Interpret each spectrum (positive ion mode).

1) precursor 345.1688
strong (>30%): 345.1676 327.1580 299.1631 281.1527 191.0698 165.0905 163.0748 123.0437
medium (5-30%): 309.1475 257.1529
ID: Composition C20H25O5+; not identified further. Observed at 320 s.
Peak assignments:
  345.1676 precursor
  327.1580 C20H23O4+ (loss of H2O)
  309.1475 C20H21O3+ (loss of 2 H2O)
  299.1631 C19H23O3+ (loss of CH2O2)
  281.1527 C19H21O2+ (loss of CH2O2 + H2O)
  257.1529 C17H21O2+ (loss of C3H4O3)
  191.0698 C11H11O3+
  165.0905 C10H13O2+
  163.0748 C10H11O2+
  123.0437 C7H7O2+

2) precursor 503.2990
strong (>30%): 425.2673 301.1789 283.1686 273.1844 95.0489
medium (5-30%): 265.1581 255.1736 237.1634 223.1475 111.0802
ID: Composition C29H43O7+; not identified further. Observed at 323 s.
Peak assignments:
  425.2673 C27H37O4+ (loss of C2H6O3)
  301.1789 C19H25O3+
  283.1686 C19H23O2+
  273.1844 C18H25O2+
  265.1581 C19H21O+
  255.1736 C18H23O+
  237.1634 C18H21+
  223.1475 C17H19+
  111.0802 C7H11O+
  95.0489 C6H7O+

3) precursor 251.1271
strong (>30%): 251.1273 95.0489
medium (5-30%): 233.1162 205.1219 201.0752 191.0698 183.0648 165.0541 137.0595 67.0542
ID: C14H19O4+; most likely C14H18O4 as [M+H]+. No structure assigned. Observed at 324 s.
Candidates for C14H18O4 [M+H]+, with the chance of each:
  CC=CC=CC(=O)CCC1(C)OC(O)=C(C)C1=O (0.15)
  CC=CC=CC(=O)C1CC(C)(O)C(O)=C(C)C1=O (in silico) (0.03)
  not listed (0.82)
Peak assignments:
  251.1273 precursor
  233.1162 C14H17O3+ (loss of H2O)
  205.1219 C13H17O2+ (loss of CH2O2)
  191.0698 C11H11O3+ (loss of C3H8O)
  183.0648 C9H11O4+ (loss of C5H8)
  165.0541 C9H9O3+ (loss of C5H10O)
  137.0595 C8H9O2+
  95.0489 C6H7O+
  67.0542 C5H7+

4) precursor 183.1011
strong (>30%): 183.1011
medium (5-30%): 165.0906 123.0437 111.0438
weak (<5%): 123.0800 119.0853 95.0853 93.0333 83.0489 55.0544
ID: Composition C10H15O3+; not identified further. Observed at 324 s.
Peak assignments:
  183.1011 precursor
  165.0906 C10H13O2+ (loss of H2O)
  123.0800 C8H11O+ (loss of C2H4O2)
  123.0437 C7H7O2+ (loss of C3H8O)
  119.0853 C9H11+ (loss of CH2O2 + H2O)
  111.0438 C6H7O2+ (loss of C4H8O)
  95.0853 C7H11+ (loss of C3H4O3)
  93.0333 C6H5O+ (loss of C4H10O2)
  83.0489 C5H7O+
  55.0544 C4H7+

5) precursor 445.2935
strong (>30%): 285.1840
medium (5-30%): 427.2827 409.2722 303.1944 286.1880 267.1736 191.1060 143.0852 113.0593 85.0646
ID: Composition C27H41O5+; not identified further. Likely class: Steroids and steroid derivatives. Observed at 326 s.
Peak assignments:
  427.2827 C27H39O4+ (loss of H2O)
  409.2722 C27H37O3+ (loss of 2 H2O)
  303.1944 C19H27O3+
  285.1840 C19H25O2+
  267.1736 C19H23O+
  191.1060 C12H15O2+
  143.0852 C11H11+
  113.0593 C6H9O2+
  85.0646 C5H9O+

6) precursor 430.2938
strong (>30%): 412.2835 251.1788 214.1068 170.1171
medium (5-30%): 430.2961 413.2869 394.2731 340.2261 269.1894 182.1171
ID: [M+H]+ of C26H39NO4; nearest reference c1(O)c(C(=O)C2C3C(C)CC(C)CC3C=CC2C2(C)OC2C)c(O)c(C(C)CC)n1C, or a close isomer. Observed at 327 s.
Peak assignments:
  430.2961 precursor
  412.2835 C26H38NO3+ (loss of H2O)
  394.2731 C26H36NO2+ (loss of 2 H2O)
  340.2261 C22H30NO2+ (loss of C4H10O2)
  214.1068 C10H16NO4+
  182.1171 C10H16NO2+
  170.1171 C9H16NO2+

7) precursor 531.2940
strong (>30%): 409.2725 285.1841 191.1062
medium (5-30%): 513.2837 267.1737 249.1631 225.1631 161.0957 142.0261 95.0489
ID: Composition C30H43O8+; not identified further. Observed at 327 s.
Peak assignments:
  513.2837 C30H41O7+ (loss of H2O)
  409.2725 C27H37O3+
  285.1841 C19H25O2+
  267.1737 C19H23O+
  249.1631 C19H21+
  225.1631 C17H21+
  191.1062 C12H15O2+
  161.0957 C11H13O+
  142.0261 C6H6O4+•
  95.0489 C6H7O+

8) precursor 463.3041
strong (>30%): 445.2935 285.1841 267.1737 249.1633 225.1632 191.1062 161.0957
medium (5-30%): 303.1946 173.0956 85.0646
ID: Composition C27H43O6+; not identified further. Likely class: Steroids and steroid derivatives. Observed at 327 s.
Peak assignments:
  445.2935 C27H41O5+ (loss of H2O)
  303.1946 C19H27O3+
  285.1841 C19H25O2+
  249.1633 C19H21+
  225.1632 C17H21+
  191.1062 C12H15O2+
  173.0956 C12H13O+
  161.0957 C11H13O+
  85.0646 C5H9O+

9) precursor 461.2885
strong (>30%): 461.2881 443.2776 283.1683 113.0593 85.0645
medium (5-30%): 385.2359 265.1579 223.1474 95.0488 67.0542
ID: Composition C27H41O6+; not identified further. Observed at 330 s.
Peak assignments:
  461.2881 precursor
  443.2776 C27H39O5+ (loss of H2O)
  385.2359 C24H33O4+ (loss of C3H8O2)
  283.1683 C19H23O2+
  223.1474 C17H19+
  113.0593 C6H9O2+
  95.0488 C6H7O+
  85.0645 C5H9O+
  67.0542 C5H7+

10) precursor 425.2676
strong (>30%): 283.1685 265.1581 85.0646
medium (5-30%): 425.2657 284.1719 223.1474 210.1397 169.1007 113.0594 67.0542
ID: Composition C27H37O4+; not identified further. Observed at 330 s.
Peak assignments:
  425.2657 precursor
  283.1685 C19H23O2+
  265.1581 C19H21O+
  223.1474 C17H19+
  210.1397 C16H18+•
  169.1007 C13H13+
  113.0594 C6H9O2+
  85.0646 C5H9O+
  67.0542 C5H7+

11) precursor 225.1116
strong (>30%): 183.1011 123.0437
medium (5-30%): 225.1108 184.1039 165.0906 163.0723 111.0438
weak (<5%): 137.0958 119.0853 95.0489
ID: C12H17O4+; most likely C12H16O4 as [M+H]+. No structure assigned. Observed at 331 s.
Peak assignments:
  225.1108 precursor
  183.1011 C10H15O3+ (loss of C2H2O)
  165.0906 C10H13O2+ (loss of C2H4O2)
  137.0958 C9H13O+ (loss of C3H4O3)
  123.0437 C7H7O2+
  119.0853 C9H11+
  111.0438 C6H7O2+
  95.0489 C6H7O+

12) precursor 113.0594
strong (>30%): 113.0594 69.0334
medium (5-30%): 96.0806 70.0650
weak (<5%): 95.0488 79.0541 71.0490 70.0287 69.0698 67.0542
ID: Composition C6H9O2+; not identified further. Observed at 331 s.
Candidates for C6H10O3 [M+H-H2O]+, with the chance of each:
  (Hydroxyethyl)methacrylate, C=C(C)C(=O)OCCO (0.39)
  not listed (0.61)
Peak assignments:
  113.0594 precursor
  95.0488 C6H7O+ (loss of H2O)
  71.0490 C4H7O+ (loss of C2H2O)
  69.0698 C5H9+ (loss of CO2)
  69.0334 C4H5O+ (loss of C2H4O)
  67.0542 C5H7+ (loss of CH2O2)

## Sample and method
Organism or sample type: Alternaria
MS platform: Q Exactive
Study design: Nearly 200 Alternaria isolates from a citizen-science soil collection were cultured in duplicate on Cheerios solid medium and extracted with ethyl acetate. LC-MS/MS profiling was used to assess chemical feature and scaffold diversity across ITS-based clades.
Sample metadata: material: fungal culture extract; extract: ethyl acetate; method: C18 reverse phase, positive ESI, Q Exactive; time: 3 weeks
Study: Chemical and Genetic Fungal Diversity
Keywords: LCMS, ALTERNARIA
